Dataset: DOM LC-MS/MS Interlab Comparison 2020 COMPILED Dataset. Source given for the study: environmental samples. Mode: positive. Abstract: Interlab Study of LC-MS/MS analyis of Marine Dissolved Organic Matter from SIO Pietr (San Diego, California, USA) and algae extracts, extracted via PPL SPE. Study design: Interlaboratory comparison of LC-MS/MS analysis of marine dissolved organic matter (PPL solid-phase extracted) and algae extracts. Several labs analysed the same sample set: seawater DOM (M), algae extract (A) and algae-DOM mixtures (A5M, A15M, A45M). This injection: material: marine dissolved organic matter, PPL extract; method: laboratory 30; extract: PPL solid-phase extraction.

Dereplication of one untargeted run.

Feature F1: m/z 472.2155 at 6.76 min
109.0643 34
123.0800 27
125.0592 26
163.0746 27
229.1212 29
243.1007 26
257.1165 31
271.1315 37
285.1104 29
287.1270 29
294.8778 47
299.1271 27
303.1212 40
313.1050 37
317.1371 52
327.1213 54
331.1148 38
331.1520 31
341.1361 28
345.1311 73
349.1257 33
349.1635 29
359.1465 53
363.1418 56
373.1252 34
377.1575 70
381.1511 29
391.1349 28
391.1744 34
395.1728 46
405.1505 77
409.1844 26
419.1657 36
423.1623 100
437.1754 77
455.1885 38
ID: Likely formula C22H30O10 ([M+NH4]+, ion C22H34NO10+).
Peak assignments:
  109.0643 C7H9O+
  123.0800 C8H11O+
  125.0592 C7H9O2+
  163.0746 C10H11O2+
  229.1212 C15H17O2+
  243.1007 C15H15O3+
  257.1165 C16H17O3+
  327.1213 C19H19O5+
  331.1520 C19H23O5+
  341.1361 C20H21O5+
  345.1311 C19H21O6+
  349.1635 C19H25O6+
  359.1465 C20H23O6+
  363.1418 C19H23O7+
  373.1252 C20H21O7+ (loss of C2H13NO3)
  377.1575 C20H25O7+ (loss of C2H9NO3)
  381.1511 C19H25O8+ (loss of C3H9NO2)
  409.1844 C21H29O8+ (loss of CH5NO2)
  423.1623 C21H27O9+ (loss of CH7NO)
  455.1885 C22H31O10+ (loss of NH3)

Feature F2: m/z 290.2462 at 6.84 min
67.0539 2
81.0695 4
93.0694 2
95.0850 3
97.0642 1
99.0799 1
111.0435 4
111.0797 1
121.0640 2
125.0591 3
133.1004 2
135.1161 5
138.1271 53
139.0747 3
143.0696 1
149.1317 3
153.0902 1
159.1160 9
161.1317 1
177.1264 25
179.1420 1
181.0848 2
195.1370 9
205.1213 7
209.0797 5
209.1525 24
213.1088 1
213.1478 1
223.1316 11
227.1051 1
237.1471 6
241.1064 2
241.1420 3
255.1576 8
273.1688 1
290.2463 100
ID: Composition C19H32NO+; not identified further.
Peak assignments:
  81.0695 C6H9+
  95.0850 C7H11+
  135.1161 C10H15+
  138.1271 C9H16N+
  149.1317 C11H17+
  159.1160 C12H15+
  177.1264 C12H17O+
  290.2463 C19H32NO+ precursor

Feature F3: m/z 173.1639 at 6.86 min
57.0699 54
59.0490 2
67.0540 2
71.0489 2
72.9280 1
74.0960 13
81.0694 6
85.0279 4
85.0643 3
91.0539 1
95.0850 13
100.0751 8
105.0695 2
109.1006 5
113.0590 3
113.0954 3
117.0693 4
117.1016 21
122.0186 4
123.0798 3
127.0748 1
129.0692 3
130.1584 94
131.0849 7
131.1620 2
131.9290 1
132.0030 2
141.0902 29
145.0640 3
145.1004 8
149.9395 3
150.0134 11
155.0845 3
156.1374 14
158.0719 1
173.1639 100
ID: Likely formula C9H20N2O ([M+H]+, ion C9H21N2O+). Class: Organic carbonic acids and derivatives.
Structure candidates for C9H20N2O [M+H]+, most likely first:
  1,1-dibutylurea, CCCCN(CCCC)C(N)=O (26%)
  something else (74%)
Peak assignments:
  57.0699 C4H9+
  74.0960 C4H12N+ (loss of C5H9NO)
  81.0694 C6H9+ (loss of C3H12N2O)
  95.0850 C7H11+ (loss of C2H10N2O)
  100.0751 C5H10NO+ (loss of C4H11N)
  109.1006 C8H13+ (loss of CH8N2O)
  117.1016 C5H13N2O+ (loss of C4H8)
  130.1584 C8H20N+ (loss of HNCO)
  156.1374 C9H18NO+ (loss of NH3)
  173.1639 C9H21N2O+ precursor

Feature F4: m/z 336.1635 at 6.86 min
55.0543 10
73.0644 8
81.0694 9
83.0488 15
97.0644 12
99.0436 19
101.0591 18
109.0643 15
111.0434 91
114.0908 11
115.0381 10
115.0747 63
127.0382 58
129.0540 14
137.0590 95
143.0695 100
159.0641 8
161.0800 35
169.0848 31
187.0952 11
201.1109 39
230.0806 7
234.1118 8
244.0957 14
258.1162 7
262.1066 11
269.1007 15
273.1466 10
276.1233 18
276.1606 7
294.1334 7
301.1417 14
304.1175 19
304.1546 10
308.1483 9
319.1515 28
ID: Likely formula C14H22O8 ([M+NH4]+, ion C14H26NO8+).
Peak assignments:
  55.0543 C4H7+
  73.0644 C4H9O+
  81.0694 C6H9+
  83.0488 C5H7O+
  97.0644 C6H9O+
  99.0436 C5H7O2+
  101.0591 C5H9O2+
  109.0643 C7H9O+
  111.0434 C6H7O2+
  115.0381 C5H7O3+
  115.0747 C6H11O2+
  127.0382 C6H7O3+
  129.0540 C6H9O3+
  137.0590 C8H9O2+
  143.0695 C7H11O3+
  159.0641 C7H11O4+
  161.0800 C7H13O4+
  169.0848 C9H13O3+
  187.0952 C9H15O4+
  201.1109 C10H17O4+
  234.1118 C13H16NO3+
  258.1162 C8H20NO8+ (loss of C6H6)
  269.1007 C13H17O6+ (loss of CH9NO2)

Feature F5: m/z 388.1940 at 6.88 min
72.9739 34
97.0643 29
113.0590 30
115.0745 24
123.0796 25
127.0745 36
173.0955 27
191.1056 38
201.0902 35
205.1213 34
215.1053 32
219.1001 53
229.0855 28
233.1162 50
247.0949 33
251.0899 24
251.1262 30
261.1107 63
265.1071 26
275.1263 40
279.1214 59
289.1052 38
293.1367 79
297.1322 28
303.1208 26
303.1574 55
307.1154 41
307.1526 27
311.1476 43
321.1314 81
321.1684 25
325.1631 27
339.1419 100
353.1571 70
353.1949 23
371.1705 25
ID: Likely formula C18H26O8 ([M+NH4]+, ion C18H30NO8+).
Peak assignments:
  97.0643 C6H9O+
  113.0590 C6H9O2+
  115.0745 C6H11O2+
  123.0796 C8H11O+
  127.0745 C7H11O2+
  173.0955 C12H13O+
  191.1056 C12H15O2+
  201.0902 C13H13O2+
  205.1213 C13H17O2+
  251.1262 C14H19O4+
  261.1107 C15H17O4+
  275.1263 C16H19O4+
  279.1214 C15H19O5+
  289.1052 C16H17O5+ (loss of C2H13NO3)
  293.1367 C16H21O5+ (loss of C2H9NO3)
  297.1322 C15H21O6+ (loss of C3H9NO2)
  303.1208 C17H19O5+ (loss of CH11NO3)
  307.1154 C16H19O6+ (loss of C2H11NO2)
  307.1526 C17H23O5+ (loss of CH7NO3)
  311.1476 C16H23O6+ (loss of C2H7NO2)
  321.1314 C17H21O6+ (loss of CH9NO2)
  325.1631 C17H25O6+ (loss of CH5NO2)
  339.1419 C17H23O7+ (loss of CH7NO)
  353.1571 C18H25O7+ (loss of H2O + NH3)
